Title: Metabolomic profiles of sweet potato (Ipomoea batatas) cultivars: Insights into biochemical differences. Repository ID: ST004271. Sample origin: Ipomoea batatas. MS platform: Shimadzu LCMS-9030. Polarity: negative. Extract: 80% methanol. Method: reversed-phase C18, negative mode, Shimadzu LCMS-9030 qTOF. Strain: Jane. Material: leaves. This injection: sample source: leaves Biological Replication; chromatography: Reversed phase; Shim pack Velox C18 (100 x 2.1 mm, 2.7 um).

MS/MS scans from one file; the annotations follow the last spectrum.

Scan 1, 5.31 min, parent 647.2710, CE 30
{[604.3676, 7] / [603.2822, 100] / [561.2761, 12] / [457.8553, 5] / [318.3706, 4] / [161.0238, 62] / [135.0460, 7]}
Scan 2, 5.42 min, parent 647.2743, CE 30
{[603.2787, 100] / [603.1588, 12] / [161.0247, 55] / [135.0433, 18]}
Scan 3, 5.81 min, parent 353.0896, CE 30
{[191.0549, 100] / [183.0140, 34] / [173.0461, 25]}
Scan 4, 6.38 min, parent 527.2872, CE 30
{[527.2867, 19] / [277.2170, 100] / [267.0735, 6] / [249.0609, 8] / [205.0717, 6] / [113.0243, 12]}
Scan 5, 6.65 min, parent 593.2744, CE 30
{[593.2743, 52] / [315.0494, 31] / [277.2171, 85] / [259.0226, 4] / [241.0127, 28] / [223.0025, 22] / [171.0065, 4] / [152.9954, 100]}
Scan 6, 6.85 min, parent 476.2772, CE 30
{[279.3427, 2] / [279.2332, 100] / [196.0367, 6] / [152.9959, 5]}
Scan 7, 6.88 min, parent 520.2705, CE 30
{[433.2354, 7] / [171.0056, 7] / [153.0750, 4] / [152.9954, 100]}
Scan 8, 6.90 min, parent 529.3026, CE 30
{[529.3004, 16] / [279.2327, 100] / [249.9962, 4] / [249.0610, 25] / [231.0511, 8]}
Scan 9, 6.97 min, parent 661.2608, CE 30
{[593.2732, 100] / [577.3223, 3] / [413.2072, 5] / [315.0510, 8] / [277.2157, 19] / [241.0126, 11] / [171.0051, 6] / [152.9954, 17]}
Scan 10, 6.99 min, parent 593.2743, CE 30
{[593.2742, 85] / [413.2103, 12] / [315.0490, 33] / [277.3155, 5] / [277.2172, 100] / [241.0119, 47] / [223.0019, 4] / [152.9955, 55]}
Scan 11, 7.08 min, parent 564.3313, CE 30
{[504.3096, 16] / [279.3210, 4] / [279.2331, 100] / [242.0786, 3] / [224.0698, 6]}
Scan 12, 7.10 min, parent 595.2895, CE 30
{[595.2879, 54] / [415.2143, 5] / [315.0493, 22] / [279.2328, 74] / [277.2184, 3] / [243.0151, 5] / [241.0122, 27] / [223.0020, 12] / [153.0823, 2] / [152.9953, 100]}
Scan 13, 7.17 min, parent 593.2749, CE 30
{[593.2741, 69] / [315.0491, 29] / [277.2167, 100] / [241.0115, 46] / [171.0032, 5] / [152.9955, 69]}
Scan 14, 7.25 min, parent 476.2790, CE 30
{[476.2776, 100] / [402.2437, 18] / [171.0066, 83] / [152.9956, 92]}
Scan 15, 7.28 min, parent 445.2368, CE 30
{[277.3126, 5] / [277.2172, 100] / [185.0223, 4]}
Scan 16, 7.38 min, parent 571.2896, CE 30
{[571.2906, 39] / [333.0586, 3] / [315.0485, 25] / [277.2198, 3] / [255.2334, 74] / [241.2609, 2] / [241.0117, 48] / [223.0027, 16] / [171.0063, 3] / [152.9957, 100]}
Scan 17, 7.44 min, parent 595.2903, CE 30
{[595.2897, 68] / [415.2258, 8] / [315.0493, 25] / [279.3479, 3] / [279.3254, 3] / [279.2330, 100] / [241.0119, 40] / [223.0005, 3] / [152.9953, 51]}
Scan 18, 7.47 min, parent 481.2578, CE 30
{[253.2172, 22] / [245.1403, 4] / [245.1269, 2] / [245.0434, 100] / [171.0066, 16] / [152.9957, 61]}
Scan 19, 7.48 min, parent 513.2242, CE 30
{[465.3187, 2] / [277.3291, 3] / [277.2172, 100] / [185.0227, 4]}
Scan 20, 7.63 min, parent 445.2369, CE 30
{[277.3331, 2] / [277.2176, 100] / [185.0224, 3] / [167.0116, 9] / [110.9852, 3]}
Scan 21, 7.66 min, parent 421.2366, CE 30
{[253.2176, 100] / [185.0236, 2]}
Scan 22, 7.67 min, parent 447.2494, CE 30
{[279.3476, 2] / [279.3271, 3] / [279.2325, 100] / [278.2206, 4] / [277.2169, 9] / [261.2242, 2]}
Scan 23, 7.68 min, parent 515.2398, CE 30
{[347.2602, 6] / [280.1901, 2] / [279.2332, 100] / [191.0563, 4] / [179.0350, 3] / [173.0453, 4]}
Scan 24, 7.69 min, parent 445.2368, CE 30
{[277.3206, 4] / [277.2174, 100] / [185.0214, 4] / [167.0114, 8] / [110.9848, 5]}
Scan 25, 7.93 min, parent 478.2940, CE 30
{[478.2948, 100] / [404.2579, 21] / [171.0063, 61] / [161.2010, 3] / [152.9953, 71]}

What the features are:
1 (647.2710): C33H43O13-; most likely C33H44O13 as [M-H]-. No structure assigned. (p = 0.96).
Peak formulas, by exact mass: m/z 161.0238 C9H5O3-; m/z 603.2822 C32H43O11-
2 (647.2743): C33H43O13-; most likely C33H44O13 as [M-H]-. No structure assigned.
Peak formulas, by exact mass: m/z 161.0247 C9H5O3-; m/z 603.2787 C32H43O11-
3 (353.0896): Ion formula C16H17O9-; adduct and structure open. May be an in-source fragment. (p = 0.99).
Peak formulas, by exact mass: m/z 173.0461 C7H9O5-; m/z 183.0140 C4H7O8-; m/z 191.0549 C7H11O6-
4 (527.2872): C27H43O10-; most likely C27H44O10 as [M-H]-. No structure assigned. (p = 0.97).
Possible structures for C27H44O10 [M-H]- (probability): 13% CCC=CCC=CCC=CCCCCCCCC(=O)OCC(O)COC1OC(C(=O)O)C(O)C(O)C1O (in silico); 87% not listed
Peak formulas, by exact mass: m/z 113.0243 C5H5O3-; m/z 205.0717 C8H13O6-; m/z 249.0609 C9H13O8-; m/z 277.2170 C18H29O2-; m/z 527.2867 C27H43O10- precursor
5 (593.2744): Fragments are those of a lysophosphatidylinositol. Mass fits LPI 18:3, C27H47O12P, as [M-H]-.
Peak formulas, by exact mass: m/z 152.9954 C3H6O5P-; m/z 277.2171 C18H29O2-; m/z 593.2743 C27H46O12P- precursor
6 (476.2772): Level 3: LPE 18:2 | C23H44NO7P | [M-H]-.
Peak formulas, by exact mass: m/z 152.9959 C3H6O5P-; m/z 196.0367 C5H11NO5P-; m/z 279.2332 C18H31O2-
7 (520.2705): Ion formula C24H43NO9P-; adduct and structure open. Class: Glycerophospholipids.
Peak formulas, by exact mass: m/z 152.9954 C3H6O5P-; m/z 171.0056 C3H8O6P-; m/z 433.2354 C21H38O7P-
8 (529.3026): Ion formula C27H45O10-; adduct and structure open. (p = 0.95).
Peak formulas, by exact mass: m/z 231.0511 C9H11O7-; m/z 249.0610 C9H13O8-; m/z 279.2327 C18H31O2-; m/z 529.3004 C27H45O10- precursor
9 (661.2608): Ion formula C28H47NaO14P-; adduct and structure open. Class: Glycerophospholipids. Another ion of the same compound would help confirm this. (p = 0.93).
Peak formulas, by exact mass: m/z 277.2157 C18H29O2-; m/z 315.0510 C16H11O7-; m/z 593.2732 C27H46O12P-
10 (593.2743): [M-H]- of LPI 18:3, C27H47O12P (rule-based lipid annotation). May be an in-source fragment of 9.
Peak formulas, by exact mass: m/z 152.9955 C3H6O5P-; m/z 241.0119 C6H10O8P-; m/z 277.2172 C18H29O2-; m/z 315.0490 C9H16O10P-; m/z 413.2103 C21H34O6P-; m/z 593.2742 C27H46O12P- precursor
11 (564.3313): Lipid: LPC 18:2 (C26H50NO7P, [M+HCOO]-).
Peak formulas, by exact mass: m/z 224.0698 C7H15NO5P-; m/z 279.2331 C18H31O2-; m/z 504.3096 C25H47NO7P-
12 (595.2895): Level 3: LPI 18:2 | C27H49O12P | [M-H]-. The chain is known only by its carbons and double bonds.
Peak formulas, by exact mass: m/z 152.9953 C3H6O5P-; m/z 241.0122 C6H10O8P-; m/z 279.2328 C18H31O2-; m/z 595.2879 C27H48O12P- precursor
13 (593.2749): [M-H]- of LPI 18:3, C27H47O12P (rule-based lipid annotation).
Peak formulas, by exact mass: m/z 152.9955 C3H6O5P-; m/z 241.0115 C6H10O8P-; m/z 277.2167 C18H29O2-; m/z 593.2741 C27H46O12P- precursor
14 (476.2790): Ion formula C23H43NO7P-; adduct and structure open. Class: Glycerophospholipids. (p = 0.99).
Peak formulas, by exact mass: m/z 152.9956 C3H6O5P-; m/z 171.0066 C3H8O6P-; m/z 476.2776 C23H43NO7P- precursor
15 (445.2368): Ion formula C22H38O7P-; adduct and structure open. Class: Glycerophospholipids. (p = 0.98).
Peak formulas, by exact mass: m/z 185.0223 C4H10O6P-; m/z 277.2172 C18H29O2-
16 (571.2896): Lipid: LPI 16:0 (C25H49O12P, [M-H]-).
Peak formulas, by exact mass: m/z 152.9957 C3H6O5P-; m/z 241.0117 C6H10O8P-; m/z 255.2334 C16H31O2-; m/z 315.0485 C9H16O10P-; m/z 571.2906 C25H48O12P- precursor
17 (595.2903): [M-H]- of LPI 18:2, C27H49O12P (rule-based lipid annotation).
Peak formulas, by exact mass: m/z 152.9953 C3H6O5P-; m/z 241.0119 C6H10O8P-; m/z 279.2330 C18H31O2-; m/z 415.2258 C21H36O6P-; m/z 595.2897 C27H48O12P- precursor
18 (481.2578): Level 3: LPG 16:1 | C22H43O9P | [M-H]-.
Peak formulas, by exact mass: m/z 152.9957 C3H6O5P-; m/z 171.0066 C3H8O6P-; m/z 245.0434 C6H14O8P-; m/z 253.2172 C16H29O2-
19 (513.2242): C23H39NaO9P-; most likely C22H39O7P as [M-H+HCOONa]-. No structure assigned. Class: Glycerophospholipids. Another ion of the same compound would help confirm this. (p = 0.91).
Peak formulas, by exact mass: m/z 277.2172 C18H29O2-
20 (445.2369): C22H38O7P-; most likely C22H39O7P as [M-H]-. No structure assigned. Class: Glycerophospholipids. (p = 0.96).
Possible structures for C22H39O7P [M-H]- (probability): 13% CCC=CCC=CCC=CCCCCCCCC(=O)OCC(O)COP(=O)(O)OC (in silico); 4% CCC=CCC=CCC=CCCCCCCCC(=O)OC(CO)COP(=O)(O)OC (in silico); 83% not listed
Peak formulas, by exact mass: m/z 167.0116 C4H8O5P-; m/z 277.2176 C18H29O2-
21 (421.2366): C20H38O7P-; most likely C20H39O7P as [M-H]-. No structure assigned. Class: Glycerophospholipids.
Possible structures for C20H39O7P [M-H]- (probability): 17% CCCCCCC=CCCCCCCCC(=O)OCC(O)COP(=O)(O)OC (in silico); 4% CCCCCCC=CCCCCCCCC(=O)OC(CO)COP(=O)(O)OC (in silico); 79% not listed
Peak formulas, by exact mass: m/z 253.2176 C16H29O2-
22 (447.2494): Unassigned.
23 (515.2398): C23H41NaO9P-; most likely C22H41O7P as [M-H+HCOONa]-. No structure assigned. Class: Glycerophospholipids. Another ion of the same compound would help confirm this. (p = 0.90).
Peak formulas, by exact mass: m/z 173.0453 C7H9O5-; m/z 191.0563 C7H11O6-; m/z 279.2332 C18H31O2-
24 (445.2368): C22H38O7P-; most likely C22H39O7P as [M-H]-. No structure assigned. Class: Glycerophospholipids. (p = 0.96).
Possible structures for C22H39O7P [M-H]- (probability): 13% CCC=CCC=CCC=CCCCCCCCC(=O)OCC(O)COP(=O)(O)OC (in silico); 4% CCC=CCC=CCC=CCCCCCCCC(=O)OC(CO)COP(=O)(O)OC (in silico); 83% not listed
Peak formulas, by exact mass: m/z 110.9848 CH4O4P-; m/z 167.0114 C4H8O5P-; m/z 185.0214 C4H10O6P-; m/z 277.2174 C18H29O2-
25 (478.2940): Ion formula C23H45NO7P-; adduct and structure open. Class: Glycerophospholipids.
Peak formulas, by exact mass: m/z 152.9953 C3H6O5P-; m/z 171.0063 C3H8O6P-; m/z 404.2579 C20H39NO5P-; m/z 478.2948 C23H45NO7P- precursor
